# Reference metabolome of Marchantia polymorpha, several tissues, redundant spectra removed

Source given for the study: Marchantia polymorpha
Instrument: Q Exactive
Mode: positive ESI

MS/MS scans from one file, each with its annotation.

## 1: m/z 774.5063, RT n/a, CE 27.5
184.0732 (100%) [C5H15NO4P+] 124.9999 (21%) [C2H6O4P+] 98.9846 (4%) 86.0969 (50%) [C5H12N+] 71.0736 (4%) 60.0816 (10%) [C3H10N+]
Call: Fragments are those of a phosphatidylcholine. Mass fits PC 36:8, C44H72NO8P, as [M+H]+.

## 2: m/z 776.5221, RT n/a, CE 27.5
184.0733 (100%) 124.9999 (25%) 98.9848 (4%) 86.0969 (43%) [C5H12N+] 71.0735 (4%) 60.0815 (9%) [C3H10N+]
Call: The ion is C42H76NNaO8P+. Confidence 0.99.

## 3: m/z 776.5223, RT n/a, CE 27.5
184.0734 (100%) 125.0000 (24%) 86.0970 (44%) [C5H12N+] 71.0736 (5%) 60.0816 (10%) [C3H10N+]
Call: The ion is C42H76NNaO8P+. Confidence 0.99.

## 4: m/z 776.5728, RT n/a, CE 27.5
177.1120 (25%) [C8H17O4+] 133.0861 (54%) [C6H13O3+] 130.0863 (36%) 117.0913 (12%) [C6H13O2+] 89.0602 (100%) [C4H9O2+] 87.0445 (15%) [C4H7O2+] 85.1017 (19%) [C6H13+] 73.0655 (8%) [C4H9O+] 71.0862 (34%) [C5H11+] 57.0707 (45%) [C4H9+]
Call: The ion is C38H82NO14+. Likely class: Organooxygen compounds. Confidence 0.93.

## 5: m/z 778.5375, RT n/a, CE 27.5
184.0732 (100%) [C5H15NO4P+] 124.9999 (22%) [C2H6O4P+] 98.9845 (4%) 86.0969 (43%) [C5H12N+] 71.0736 (5%) 60.0815 (10%) [C3H10N+]
Call: Level 3: PC 36:6 | C44H76NO8P | [M+H]+. Sum composition; the individual chains are not resolved.

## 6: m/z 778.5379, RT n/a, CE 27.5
184.0733 (100%) [C5H15NO4P+] 124.9999 (23%) [C2H6O4P+] 86.0970 (43%) [C5H12N+] 71.0737 (4%) 60.0815 (9%) [C3H10N+]
Call: PC 36:6, C44H76NO8P, [M+H]+; phosphatidylcholine by its class-specific fragments. Only the total of carbons and double bonds is known.

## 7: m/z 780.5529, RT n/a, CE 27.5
184.0732 (100%) [C5H15NO4P+] 124.9999 (22%) [C2H6O4P+] 98.9844 (3%) 86.0970 (38%) [C5H12N+] 71.0736 (4%) 60.0815 (8%) [C3H10N+]
Call: phosphatidylcholine; PC 36:5; C44H78NO8P; [M+H]+.

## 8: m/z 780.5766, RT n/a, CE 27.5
780.5773 (66%) [C48H78NO7+ precursor] 236.1492 (100%) [C10H22NO5+] 184.0733 (33%) 144.1019 (18%) [C7H14NO2+] 124.9998 (11%) 91.0546 (11%) [C7H7+] 86.0971 (15%) 60.0816 (20%) 59.0737 (18%) 58.0659 (71%) [C3H8N+]
Call: Level 3: DGTS 38:8 | C48H77NO7 | [M+H]+.

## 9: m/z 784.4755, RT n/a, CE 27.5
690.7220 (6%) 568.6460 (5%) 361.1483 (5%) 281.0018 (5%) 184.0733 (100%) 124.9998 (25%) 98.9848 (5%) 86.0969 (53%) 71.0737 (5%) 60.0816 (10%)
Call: Not annotated.

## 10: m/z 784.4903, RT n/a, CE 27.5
643.4718 (69%) 131.0855 (42%) [C10H11+] 117.0699 (41%) [C9H9+] 105.0702 (47%) [C8H9+] 95.0860 (40%) [C7H11+] 93.0704 (41%) [C7H9+] 91.0547 (100%) [C7H7+] 81.0704 (41%) [C6H9+] 79.0549 (56%) [C6H7+] 67.0549 (77%) [C5H7+]
Call: The ion is C45H71NO8P+. Likely class: Glycerophospholipids. Confidence 0.96.

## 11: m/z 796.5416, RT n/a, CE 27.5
277.2164 (25%) [C18H29O2+] 233.1893 (21%) 177.1125 (26%) [C8H17O4+] 147.0806 (16%) [C10H11O+] 133.0861 (86%) [C6H13O3+] 130.0863 (31%) 121.0650 (25%) [C8H9O+] 89.0602 (96%) [C4H9O2+] 87.0446 (47%) [C4H7O2+] 57.0707 (100%) [C4H9+]
Call: The ion is C40H78NO14+. Confidence 0.98.

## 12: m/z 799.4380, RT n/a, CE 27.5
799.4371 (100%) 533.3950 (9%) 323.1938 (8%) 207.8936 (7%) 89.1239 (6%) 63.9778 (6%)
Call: Unassigned.

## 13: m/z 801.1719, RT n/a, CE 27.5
463.0860 (21%) 287.0548 (100%) [C15H11O6+] 153.0187 (4%)
Call: C33H37O23+; most likely C33H36O23 as [M+H]+. No structure assigned. Confidence 0.98.

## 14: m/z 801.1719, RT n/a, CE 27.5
463.0860 (21%) 287.0548 (100%) [C15H11O6+] 153.0187 (4%)
Call: C33H37O23+; most likely C33H36O23 as [M+H]+. No structure assigned. Likely class: Flavonoids. Confidence 0.98.

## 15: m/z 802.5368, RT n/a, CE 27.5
184.0732 (100%) [C5H15NO4P+] 124.9999 (24%) [C2H6O4P+] 104.1074 (3%) 98.9845 (4%) 86.0969 (48%) [C5H12N+] 71.0736 (6%) 60.0815 (9%) [C3H10N+]
Call: phosphatidylcholine; PC 38:8; C46H76NO8P; [M+H]+.

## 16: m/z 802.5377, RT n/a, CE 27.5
184.0734 (100%) [C5H15NO4P+] 124.9999 (24%) [C2H6O4P+] 86.0970 (46%) [C5H12N+] 71.0736 (5%) 60.0816 (9%) [C3H10N+]
Call: phosphatidylcholine; PC 38:8; C46H76NO8P; [M+H]+.

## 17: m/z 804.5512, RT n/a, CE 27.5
804.5443 (7%) 631.0544 (5%) 621.4808 (9%) 225.7459 (5%) 212.1379 (5%) 184.0732 (100%) [C5H15NO4P+] 146.9819 (6%) 125.0002 (23%) [C2H6O4P+] 86.0970 (53%) [C5H12N+] 60.0816 (10%) [C3H10N+]
Call: C46H79NO8P+; most likely C46H78NO8P as [M+H]+. No structure assigned. Likely class: Glycerophospholipids. Confidence 0.97.

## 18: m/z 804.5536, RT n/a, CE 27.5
184.0733 (100%) [C5H15NO4P+] 125.0000 (23%) [C2H6O4P+] 86.0970 (43%) [C5H12N+] 71.0736 (4%) 60.0815 (9%) [C3H10N+]
Call: phosphatidylcholine; PC 38:7; C46H78NO8P; [M+H]+. Sum composition; the individual chains are not resolved.

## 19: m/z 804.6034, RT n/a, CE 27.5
177.1121 (22%) [C8H17O4+] 133.0861 (60%) [C6H13O3+] 130.0863 (32%) 117.0914 (12%) [C6H13O2+] 89.0602 (100%) [C4H9O2+] 87.0446 (18%) [C4H7O2+] 85.1018 (20%) [C6H13+] 73.0655 (11%) [C4H9O+] 71.0863 (42%) [C5H11+] 57.0707 (49%) [C4H9+]
Call: The ion is C40H86NO14+. Confidence 0.96.

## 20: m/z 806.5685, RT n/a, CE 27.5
184.0732 (100%) [C5H15NO4P+] 124.9999 (26%) [C2H6O4P+] 86.0970 (53%) [C5H12N+] 71.0736 (4%) 60.0816 (11%) [C3H10N+]
Call: Fragments are those of a phosphatidylcholine. Mass fits PC 38:6, C46H80NO8P, as [M+H]+.

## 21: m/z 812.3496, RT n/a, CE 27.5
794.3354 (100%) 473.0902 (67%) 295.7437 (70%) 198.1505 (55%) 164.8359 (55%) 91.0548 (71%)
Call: No annotation.

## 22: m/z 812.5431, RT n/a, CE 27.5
184.0733 (100%) [C5H15NO4P+] 125.0001 (26%) [C2H6O4P+] 104.1074 (4%) [C5H14NO+] 86.0970 (40%) [C5H12N+] 60.0814 (8%) [C3H10N+]
Call: The ion is C44H79NO10P+. Confidence 0.97.

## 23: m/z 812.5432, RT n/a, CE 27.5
425.3211 (4%) 401.0687 (4%) 302.9746 (4%) 236.1500 (4%) [C10H22NO5+] 184.0734 (100%) [C5H15NO4P+] 125.0001 (21%) [C2H6O4P+] 104.1074 (4%) 86.0970 (41%) [C5H12N+] 71.0737 (7%) 60.0815 (9%) [C3H10N+]
Call: The ion is C44H79NO10P+. Likely class: Glycerophospholipids. Confidence 0.97.

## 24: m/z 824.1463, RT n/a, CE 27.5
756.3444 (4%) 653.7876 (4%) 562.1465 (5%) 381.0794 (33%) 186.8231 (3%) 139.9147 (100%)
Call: No confident match or formula.

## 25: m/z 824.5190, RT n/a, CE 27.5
824.5184 (17%) [C46H76NNaO8P+ precursor] 765.4363 (18%) 641.4543 (56%) 184.0731 (59%) 146.9819 (39%) [C2H5NaO4P+] 93.0705 (16%) [C7H9+] 91.0547 (22%) [C7H7+] 86.0969 (100%) [C5H12N+] 79.0546 (15%) [C6H7+] 67.0549 (19%) [C5H7+]
Call: C46H76NNaO8P+; most likely C46H76NO8P as [M+Na]+. No structure assigned. Likely class: Glycerophospholipids. Confidence 0.92.

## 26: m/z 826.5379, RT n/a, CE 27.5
184.0734 (100%) [C5H15NO4P+] 125.0000 (26%) [C2H6O4P+] 98.9846 (4%) 86.0970 (49%) [C5H12N+] 71.0736 (5%) 60.0816 (10%) [C3H10N+]
Call: Lipid: PC 40:10 (C48H76NO8P, [M+H]+).

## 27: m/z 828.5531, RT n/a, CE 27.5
184.0733 (100%) [C5H15NO4P+] 125.0000 (25%) [C2H6O4P+] 98.9845 (3%) 86.0970 (43%) [C5H12N+] 71.0736 (7%) 60.0816 (9%) [C3H10N+]
Call: Level 3: PC 40:9 | C48H78NO8P | [M+H]+.

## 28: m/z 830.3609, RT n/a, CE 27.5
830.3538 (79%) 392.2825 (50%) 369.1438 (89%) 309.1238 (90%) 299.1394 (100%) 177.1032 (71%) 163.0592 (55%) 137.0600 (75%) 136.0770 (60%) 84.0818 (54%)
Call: Unknown.

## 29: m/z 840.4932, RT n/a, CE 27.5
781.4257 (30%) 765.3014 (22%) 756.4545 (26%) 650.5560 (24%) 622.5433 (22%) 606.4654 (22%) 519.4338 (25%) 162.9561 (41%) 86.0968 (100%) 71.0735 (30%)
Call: Unassigned.

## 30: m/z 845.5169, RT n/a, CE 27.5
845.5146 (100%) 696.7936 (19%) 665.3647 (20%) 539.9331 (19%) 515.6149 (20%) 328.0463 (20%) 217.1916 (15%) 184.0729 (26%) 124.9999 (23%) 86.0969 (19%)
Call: Unknown.

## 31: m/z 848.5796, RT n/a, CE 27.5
184.0733 (100%) [C5H15NO4P+] 124.9999 (24%) [C2H6O4P+] 98.9846 (4%) [H4O4P+] 86.0970 (42%) [C5H12N+] 71.0737 (7%) 60.0815 (9%) [C3H10N+]
Call: C48H83NO9P+; most likely C48H82NO9P as [M+H]+. No structure assigned. Likely class: Glycerophospholipids. Confidence 0.95.

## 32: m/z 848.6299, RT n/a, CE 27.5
184.0730 (9%) 177.1122 (30%) [C8H17O4+] 133.0861 (69%) [C6H13O3+] 130.0862 (26%) 117.0911 (14%) [C6H13O2+] 89.0603 (100%) [C4H9O2+] 87.0448 (24%) [C4H7O2+] 85.1019 (24%) [C6H13+] 73.0655 (13%) [C4H9O+] 71.0863 (46%) [C5H11+]
Call: The ion is C42H90NO15+. Confidence 0.96.

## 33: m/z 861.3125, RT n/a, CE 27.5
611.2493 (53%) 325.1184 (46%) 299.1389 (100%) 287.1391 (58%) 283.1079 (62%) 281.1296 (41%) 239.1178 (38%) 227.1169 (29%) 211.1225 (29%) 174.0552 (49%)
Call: No annotation.

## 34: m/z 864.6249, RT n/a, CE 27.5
755.1153 (14%) 177.1125 (17%) [C8H17O4+] 133.0856 (48%) [C6H13O3+] 130.0866 (31%) 89.0602 (100%) [C4H9O2+] 87.0445 (19%) [C4H7O2+] 86.0971 (15%) 85.1018 (19%) [C6H13+] 73.0653 (14%) [C4H9O+] 71.0861 (32%) [C5H11+]
Call: The ion is C42H90NO16+. Confidence 0.92.

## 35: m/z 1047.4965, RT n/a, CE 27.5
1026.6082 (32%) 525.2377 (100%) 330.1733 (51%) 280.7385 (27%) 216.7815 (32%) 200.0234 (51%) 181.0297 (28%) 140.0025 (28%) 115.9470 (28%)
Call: No confident match or formula.
